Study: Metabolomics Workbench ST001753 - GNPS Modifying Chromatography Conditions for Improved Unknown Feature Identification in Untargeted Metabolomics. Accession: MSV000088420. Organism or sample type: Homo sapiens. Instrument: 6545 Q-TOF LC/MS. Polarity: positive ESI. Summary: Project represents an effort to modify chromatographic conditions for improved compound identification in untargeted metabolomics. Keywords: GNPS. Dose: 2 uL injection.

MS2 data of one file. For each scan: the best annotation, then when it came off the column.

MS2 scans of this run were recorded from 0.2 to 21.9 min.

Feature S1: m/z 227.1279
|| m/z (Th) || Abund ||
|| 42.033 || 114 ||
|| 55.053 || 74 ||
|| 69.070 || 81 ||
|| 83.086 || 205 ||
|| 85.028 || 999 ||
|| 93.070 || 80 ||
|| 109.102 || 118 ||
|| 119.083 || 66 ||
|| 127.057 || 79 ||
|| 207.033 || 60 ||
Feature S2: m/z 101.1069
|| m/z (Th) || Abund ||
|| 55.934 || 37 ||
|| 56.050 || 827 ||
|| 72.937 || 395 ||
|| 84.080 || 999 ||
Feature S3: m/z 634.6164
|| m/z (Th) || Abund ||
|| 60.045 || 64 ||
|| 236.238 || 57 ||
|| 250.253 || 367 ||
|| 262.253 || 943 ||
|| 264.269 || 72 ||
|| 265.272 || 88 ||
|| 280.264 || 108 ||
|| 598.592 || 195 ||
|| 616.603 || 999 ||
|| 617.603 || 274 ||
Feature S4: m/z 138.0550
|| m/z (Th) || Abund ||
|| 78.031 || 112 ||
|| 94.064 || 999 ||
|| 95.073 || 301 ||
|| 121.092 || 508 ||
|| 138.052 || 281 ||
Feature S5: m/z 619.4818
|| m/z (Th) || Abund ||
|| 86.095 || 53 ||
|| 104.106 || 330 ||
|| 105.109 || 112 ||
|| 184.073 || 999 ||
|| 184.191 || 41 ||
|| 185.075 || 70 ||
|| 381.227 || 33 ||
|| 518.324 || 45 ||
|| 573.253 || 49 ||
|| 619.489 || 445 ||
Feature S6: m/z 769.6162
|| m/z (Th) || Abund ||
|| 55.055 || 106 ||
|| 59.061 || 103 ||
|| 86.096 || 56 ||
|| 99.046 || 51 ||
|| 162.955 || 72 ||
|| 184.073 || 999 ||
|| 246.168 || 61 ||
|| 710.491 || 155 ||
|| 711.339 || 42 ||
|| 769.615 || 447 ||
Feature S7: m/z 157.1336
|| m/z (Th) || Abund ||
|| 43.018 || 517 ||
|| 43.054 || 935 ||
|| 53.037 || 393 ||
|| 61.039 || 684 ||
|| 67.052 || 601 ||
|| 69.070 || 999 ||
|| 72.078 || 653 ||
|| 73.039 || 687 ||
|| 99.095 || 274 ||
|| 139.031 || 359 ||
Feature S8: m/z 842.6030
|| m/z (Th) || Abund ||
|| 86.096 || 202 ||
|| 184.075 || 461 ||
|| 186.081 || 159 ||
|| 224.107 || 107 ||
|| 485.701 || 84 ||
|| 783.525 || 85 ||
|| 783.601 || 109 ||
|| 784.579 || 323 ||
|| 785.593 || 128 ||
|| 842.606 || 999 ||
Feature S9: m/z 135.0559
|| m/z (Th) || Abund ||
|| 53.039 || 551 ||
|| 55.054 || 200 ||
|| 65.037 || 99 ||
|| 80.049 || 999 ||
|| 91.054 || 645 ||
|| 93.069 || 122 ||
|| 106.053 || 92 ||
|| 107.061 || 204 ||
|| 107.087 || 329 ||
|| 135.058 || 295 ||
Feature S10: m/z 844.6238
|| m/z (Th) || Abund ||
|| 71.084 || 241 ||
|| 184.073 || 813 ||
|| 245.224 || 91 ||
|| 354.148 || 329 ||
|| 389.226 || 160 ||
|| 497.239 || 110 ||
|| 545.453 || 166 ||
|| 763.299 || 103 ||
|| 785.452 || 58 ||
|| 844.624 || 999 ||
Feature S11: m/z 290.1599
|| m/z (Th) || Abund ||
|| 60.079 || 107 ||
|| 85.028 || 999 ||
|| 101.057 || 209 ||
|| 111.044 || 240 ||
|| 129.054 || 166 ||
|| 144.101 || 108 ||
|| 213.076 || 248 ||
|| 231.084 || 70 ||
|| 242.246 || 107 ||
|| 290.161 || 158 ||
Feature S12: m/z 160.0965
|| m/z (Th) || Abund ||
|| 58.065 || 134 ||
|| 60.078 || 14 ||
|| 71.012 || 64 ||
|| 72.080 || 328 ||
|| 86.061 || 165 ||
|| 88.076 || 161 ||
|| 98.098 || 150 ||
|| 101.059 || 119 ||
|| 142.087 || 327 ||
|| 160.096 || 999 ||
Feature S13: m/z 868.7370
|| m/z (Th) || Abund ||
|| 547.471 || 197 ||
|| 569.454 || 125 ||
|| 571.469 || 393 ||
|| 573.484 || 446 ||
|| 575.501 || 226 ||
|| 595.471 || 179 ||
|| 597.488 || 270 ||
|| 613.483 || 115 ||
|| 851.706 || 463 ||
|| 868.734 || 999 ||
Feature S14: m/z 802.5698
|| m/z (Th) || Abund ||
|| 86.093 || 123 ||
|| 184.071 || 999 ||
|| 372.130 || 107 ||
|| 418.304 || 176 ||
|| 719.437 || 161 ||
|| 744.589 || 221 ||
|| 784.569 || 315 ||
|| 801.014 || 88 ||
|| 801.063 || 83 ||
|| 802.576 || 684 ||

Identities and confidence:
S1 (227.1279): The ion is C12H19O4+. Retention time: 4.6 min.
Peak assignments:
55.053 C4H7+
69.070 C5H9+
83.086 C6H11+
85.028 C4H5O2+
93.070 C7H9+
109.102 C8H13+
S2 (101.1069): Ion C5H13N2+, likely [M+H]+ of C5H12N2; structure open. Estimated probability 0.90. Retention time: 13.6 min.
Candidates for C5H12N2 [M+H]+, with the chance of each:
NCC1CCCN1 (0.26)
piperidin-4-amine, NC1CCNCC1 (0.10)
something else (0.64)
Peak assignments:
56.050 C3H6N+ (C2H7N lost)
84.080 C5H10N+ (NH3 lost)
S3 (634.6164): Ion C41H80NO3+, likely [M+H]+ of C41H79NO3; structure open. Retention time: 0.9 min.
Peak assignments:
60.045 C2H6NO+
236.238 C16H30N+
250.253 C17H32N+
262.253 C18H32N+
264.269 C18H34N+
280.264 C18H34NO+
598.592 C41H76NO+ (2 H2O lost)
616.603 C41H78NO2+ (H2O lost)
S4 (138.0550): The ion is C7H8NO2+. Retention time: 5.9 min.
Peak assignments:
94.064 C6H8N+ (CO2 lost)
S5 (619.4818): sphingomyelin; SM 28:1;O2; C33H67N2O6P; [M+H]+. Retention time: 5.7 min.
Peak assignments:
86.095 C5H12N+
104.106 C5H14NO+
184.073 C5H15NO4P+
S6 (769.6162): [M+H]+ of SM 39:3;O2, C44H85N2O6P. Retention time: 5.4 min.
Peak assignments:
55.055 C4H7+
59.061 C2H7N2+
86.096 C5H12N+
162.955 C2N2O5P+
184.073 C5H15NO4P+
769.615 C44H86N2O6P+ (precursor)
S7 (157.1336): Ion C8H17N2O+, likely [M+H]+ of C8H16N2O; structure open. Retention time: 2.0 min.
Candidates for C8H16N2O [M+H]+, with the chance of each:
3-ethyl-4-methylpyrrolidine-1-carboxamide, CCC1CN(C(N)=O)CC1C (0.13)
5-(2-methylbutyl)-4,5-dihydro-1,3-oxazol-2-amine, CCC(C)CC1CN=C(N)O1 (0.09)
(2,2,3,3-tetramethylcyclopropyl)urea, CC1(C)C(NC(N)=O)C1(C)C (0.09)
something else (0.69)
Peak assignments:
43.018 C2H3O+
43.054 C3H7+
69.070 C5H9+ (C3H8N2O lost)
73.039 C2H5N2O+ (C6H12 lost)
S8 (842.6030): The ion is C48H86NNaO7P+. Class: Glycerophospholipids. Another ion of the same compound would help confirm this. Retention time: 3.4 min.
Peak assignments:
86.096 C5H12N+
184.075 C12H10NO+
224.107 C15H14NO+
783.525 C45H77NaO7P+ (C3H9N lost)
783.601 C47H85NaO5P+ (CHNO2 lost)
784.579 C48H81O6P+•
842.606 C48H86NNaO7P+ (precursor)
S9 (135.0559): The ion is C7H7N2O+. Retention time: 1.4 min.
Peak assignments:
53.039 C4H5+ (C3H2N2O lost)
80.049 C5H6N+ (C2HNO lost)
107.061 C6H7N2+ (CO lost)
S10 (844.6238): [M+H]+ of PC O-42:8, C50H86NO7P (rule-based lipid annotation). Retention time: 3.2 min.
Peak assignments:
184.073 C5H15NO4P+
545.453 C35H61O4+
844.624 C50H87NO7P+ (precursor)
S11 (290.1599): C13H23NO6, seen as [M+H]+: CAR 6:1;O2. Retention time: 9.5 min.
Peak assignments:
85.028 C4H5O2+
111.044 C6H7O2+
129.054 C6H9O3+
144.101 C7H14NO2+
213.076 C10H13O5+ (C3H11NO lost)
290.161 C13H24NO6+ (precursor)
S12 (160.0965): The ion is C7H14NO3+. Estimated probability 0.97. Retention time: 8.4 min.
Candidates, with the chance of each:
4-hydroxy-1,1-dimethyl-3-pyrrolidin-1-iumcarboxylic acid, C[N+]1(C)CC(O)C(C(=O)O)C1 as [M]+ (0.30)
3-hydroxy-1,1-dimethylpyrrolidin-1-ium-2-carboxylate, C[N+]1(C)CCC(O)C1C(=O)[O-] as [M+H]+ (0.07)
something else (0.63)
Peak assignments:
58.065 C3H8N+
71.012 C3H3O2+ (C4H11NO lost)
72.080 C4H10N+ (C3H4O3 lost)
86.061 C4H8NO+ (C3H6O2 lost)
88.076 C4H10NO+ (C3H4O2 lost)
101.059 C5H9O2+ (C2H5NO lost)
142.087 C7H12NO2+ (H2O lost)
160.096 C7H14NO3+ (precursor)
S13 (868.7370): The ion is C55H98NO6+. Retention time: 0.8 min.
Peak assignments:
547.471 C35H63O4+
569.454 C37H61O4+
571.469 C37H63O4+
573.484 C37H65O4+
575.501 C37H67O4+
595.471 C39H63O4+
597.488 C39H65O4+
613.483 C39H65O5+
851.706 C55H95O6+ (NH3 lost)
868.734 C55H98NO6+ (precursor)
S14 (802.5698): The ion is C45H82NNaO7P+. Class: Glycerophospholipids. Another ion of the same compound would help confirm this. Retention time: 3.4 min.
Peak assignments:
418.304 C20H46NNaO4P+
802.576 C45H82NNaO7P+ (precursor)
